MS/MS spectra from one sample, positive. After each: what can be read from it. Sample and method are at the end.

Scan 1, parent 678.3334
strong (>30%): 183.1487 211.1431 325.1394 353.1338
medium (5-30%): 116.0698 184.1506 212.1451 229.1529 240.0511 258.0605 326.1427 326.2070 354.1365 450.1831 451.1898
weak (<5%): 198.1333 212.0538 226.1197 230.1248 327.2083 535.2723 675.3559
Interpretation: No confident match or formula. Observed at 271 s.

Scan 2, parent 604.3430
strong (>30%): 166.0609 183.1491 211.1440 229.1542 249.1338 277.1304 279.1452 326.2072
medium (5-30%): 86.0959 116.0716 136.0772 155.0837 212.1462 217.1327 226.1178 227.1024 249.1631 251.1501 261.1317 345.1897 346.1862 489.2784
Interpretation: C29H46N7O7+; most likely C29H45N7O7 as [M+H]+. No structure assigned. Likely class: Polypeptides. Observed at 227 s.
Peak formulas, by exact mass: 86.0959 C5H12N+; 116.0716 C5H10NO2+; 136.0772 C8H10NO+; 166.0609 C7H8N3O2+; 183.1491 C10H19N2O+; 211.1440 C11H19N2O2+; 217.1327 C13H17N2O+; 226.1178 C10H16N3O3+; 229.1542 C11H21N2O3+; 249.1631 C19H21+; 489.2784 C24H37N6O5+

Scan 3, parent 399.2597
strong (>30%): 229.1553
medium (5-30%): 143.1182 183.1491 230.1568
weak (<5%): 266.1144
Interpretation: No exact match. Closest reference: diprotin A, CCC(C)C(N)C(=O)N1CCCC1C(=O)NC(C(=O)O)C(C)CC ([M+H]+ 342.2387), shifted by +57.0215 (+C2H3NO). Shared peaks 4, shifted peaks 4. Ion C19H35N4O5+, neutral C19H34N4O5. Treat the relationship as a lead only. Observed at 174 s.
Peak formulas, by exact mass: 143.1182 C7H15N2O+; 183.1491 C10H19N2O+; 229.1553 C11H21N2O3+

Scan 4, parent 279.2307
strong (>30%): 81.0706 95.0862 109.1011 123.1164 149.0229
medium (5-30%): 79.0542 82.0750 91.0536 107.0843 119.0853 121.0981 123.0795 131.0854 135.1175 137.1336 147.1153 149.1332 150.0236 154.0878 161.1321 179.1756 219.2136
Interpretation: Ion formula C18H31O2+; adduct and structure open. Observed at 468 s.
Peak formulas, by exact mass: 79.0542 C6H7+; 81.0706 C6H9+; 91.0536 C7H7+; 95.0862 C7H11+; 107.0843 C8H11+; 109.1011 C8H13+; 119.0853 C9H11+; 123.0795 C8H11O+; 123.1164 C9H15+; 131.0854 C10H11+; 135.1175 C10H15+; 137.1336 C10H17+; 147.1153 C11H15+; 149.1332 C11H17+; 161.1321 C12H17+

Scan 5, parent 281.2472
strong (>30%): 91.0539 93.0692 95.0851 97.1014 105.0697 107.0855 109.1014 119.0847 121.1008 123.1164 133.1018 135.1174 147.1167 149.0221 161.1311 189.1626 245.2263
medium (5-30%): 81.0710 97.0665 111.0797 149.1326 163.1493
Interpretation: Ion formula C18H33O2+; adduct and structure open. Observed at 495 s.
Peak formulas, by exact mass: 81.0710 C6H9+; 91.0539 C7H7+; 93.0692 C7H9+; 95.0851 C7H11+; 97.0665 C6H9O+; 97.1014 C7H13+; 105.0697 C8H9+; 107.0855 C8H11+; 109.1014 C8H13+; 111.0797 C7H11O+; 119.0847 C9H11+; 121.1008 C9H13+; 123.1164 C9H15+; 133.1018 C10H13+; 135.1174 C10H15+; 147.1167 C11H15+; 149.1326 C11H17+; 163.1493 C12H19+; 245.2263 C18H29+

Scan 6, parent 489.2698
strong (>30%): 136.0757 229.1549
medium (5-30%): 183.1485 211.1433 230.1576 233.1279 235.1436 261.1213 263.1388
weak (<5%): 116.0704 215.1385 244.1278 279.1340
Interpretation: C25H37N4O6+; most likely C25H36N4O6 as [M+H]+. No structure assigned. Observed at 194 s.
Peak formulas, by exact mass: 136.0757 C8H10NO+; 183.1485 C10H19N2O+; 211.1433 C11H19N2O2+; 215.1385 C10H19N2O3+; 229.1549 C11H21N2O3+; 233.1279 C13H17N2O2+; 235.1436 C13H19N2O2+; 263.1388 C14H19N2O3+; 279.1340 C14H19N2O4+

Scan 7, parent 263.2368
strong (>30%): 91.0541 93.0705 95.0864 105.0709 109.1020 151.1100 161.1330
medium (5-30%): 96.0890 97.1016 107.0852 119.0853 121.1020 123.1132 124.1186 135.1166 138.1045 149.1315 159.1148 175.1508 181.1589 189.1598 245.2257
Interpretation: Ion formula C18H31O+; adduct and structure open. Observed at 496 s.
Peak formulas, by exact mass: 91.0541 C7H7+; 93.0705 C7H9+; 95.0864 C7H11+; 97.1016 C7H13+; 105.0709 C8H9+; 107.0852 C8H11+; 109.1020 C8H13+; 119.0853 C9H11+; 121.1020 C9H13+; 135.1166 C10H15+; 149.1315 C11H17+; 151.1100 C10H15O+; 161.1330 C12H17+; 181.1589 C12H21O+; 245.2257 C18H29+

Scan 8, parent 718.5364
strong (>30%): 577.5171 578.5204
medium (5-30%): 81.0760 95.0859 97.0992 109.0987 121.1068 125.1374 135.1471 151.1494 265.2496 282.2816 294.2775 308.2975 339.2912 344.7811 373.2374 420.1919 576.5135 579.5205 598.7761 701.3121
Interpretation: Ion formula C39H77NO8P+; adduct and structure open. Likely class: Glycerophospholipids. Observed at 520 s.
Peak formulas, by exact mass: 95.0859 C7H11+; 151.1494 C11H19+; 265.2496 C18H33O+; 282.2816 C18H36NO+; 294.2775 C19H36NO+; 308.2975 C20H38NO+; 339.2912 C21H39O3+; 577.5171 C37H69O4+

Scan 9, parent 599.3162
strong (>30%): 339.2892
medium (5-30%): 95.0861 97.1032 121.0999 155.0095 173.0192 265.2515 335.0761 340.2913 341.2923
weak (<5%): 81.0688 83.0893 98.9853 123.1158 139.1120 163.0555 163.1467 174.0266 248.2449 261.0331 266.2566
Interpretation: C27H52O12P+; most likely C27H51O12P as [M+H]+. No structure assigned. Likely class: Glycerophospholipids. Observed at 389 s.
Peak formulas, by exact mass: 95.0861 C7H11+; 98.9853 H4O4P+; 121.0999 C9H13+; 123.1158 C9H15+; 139.1120 C9H15O+; 155.0095 C3H8O5P+; 173.0192 C3H10O6P+; 265.2515 C18H33O+; 335.0761 C9H20O11P+; 339.2892 C21H39O3+

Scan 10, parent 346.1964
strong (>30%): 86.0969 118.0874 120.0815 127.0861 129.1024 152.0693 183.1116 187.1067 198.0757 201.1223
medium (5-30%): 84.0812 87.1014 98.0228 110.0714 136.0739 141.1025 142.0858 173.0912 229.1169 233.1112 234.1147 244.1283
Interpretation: C15H28N3O6+; most likely C15H27N3O6 as [M+H]+. No structure assigned. Observed at 155 s.
Peak formulas, by exact mass: 84.0812 C5H10N+; 86.0969 C5H12N+; 98.0228 C4H4NO2+; 110.0714 C5H8N3+; 118.0874 C5H12NO2+; 120.0815 C8H10N+; 127.0861 C6H11N2O+; 129.1024 C6H13N2O+; 141.1025 C7H13N2O+; 142.0858 C7H12NO2+; 152.0693 C8H10NO2+; 173.0912 C7H13N2O3+; 183.1116 C9H15N2O2+; 187.1067 C8H15N2O3+; 198.0757 C9H12NO4+; 201.1223 C9H17N2O3+; 229.1169 C10H17N2O4+; 233.1112 C9H17N2O5+; 234.1147 C13H16NO3+; 244.1283 C10H18N3O4+

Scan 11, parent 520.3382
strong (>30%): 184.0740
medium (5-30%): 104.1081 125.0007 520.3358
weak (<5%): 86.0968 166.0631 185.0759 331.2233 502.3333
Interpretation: Fragments are those of a lysophosphatidylcholine. Mass fits LPC 18:2, C26H50NO7P, as [M+H]+. Observed at 381 s.
Peak formulas, by exact mass: 86.0968 C5H12N+; 104.1081 C5H14NO+; 125.0007 C2H6O4P+; 166.0631 C5H13NO3P+; 502.3333 C26H49NO6P+; 520.3358 C26H51NO7P+ precursor

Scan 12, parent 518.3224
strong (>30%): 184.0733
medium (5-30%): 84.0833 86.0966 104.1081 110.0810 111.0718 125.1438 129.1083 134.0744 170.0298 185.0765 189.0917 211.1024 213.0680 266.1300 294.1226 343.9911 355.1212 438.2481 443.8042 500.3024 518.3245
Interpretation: Lipid: LPC 18:3 (C26H48NO7P, [M+H]+). Observed at 362 s.
Peak formulas, by exact mass: 86.0966 C5H12N+; 104.1081 C5H14NO+; 184.0733 C5H15NO4P+; 189.0917 C12H13O2+; 518.3245 C26H49NO7P+ precursor

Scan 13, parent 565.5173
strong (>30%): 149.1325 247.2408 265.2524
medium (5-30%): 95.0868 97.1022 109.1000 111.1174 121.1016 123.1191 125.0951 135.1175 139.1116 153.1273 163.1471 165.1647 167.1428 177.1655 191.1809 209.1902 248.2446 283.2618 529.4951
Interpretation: Ion formula C36H69O4+; adduct and structure open. Likely class: Fatty Acyls. Observed at 523 s.
Peak formulas, by exact mass: 95.0868 C7H11+; 97.1022 C7H13+; 109.1000 C8H13+; 111.1174 C8H15+; 121.1016 C9H13+; 125.0951 C8H13O+; 135.1175 C10H15+; 139.1116 C9H15O+; 149.1325 C11H17+; 153.1273 C10H17O+; 163.1471 C12H19+; 165.1647 C12H21+; 167.1428 C11H19O+; 177.1655 C13H21+; 191.1809 C14H23+; 209.1902 C14H25O+; 247.2408 C18H31+; 265.2524 C18H33O+; 283.2618 C18H35O2+; 529.4951 C36H65O2+

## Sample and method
Source given for the study: environmental samples
Instrument: maXis
Preparation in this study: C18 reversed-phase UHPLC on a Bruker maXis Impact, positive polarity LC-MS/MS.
Setting: cave
Material: bacterial isolate
Study: Cave Bacteria Metabolic Profiling
MassIVE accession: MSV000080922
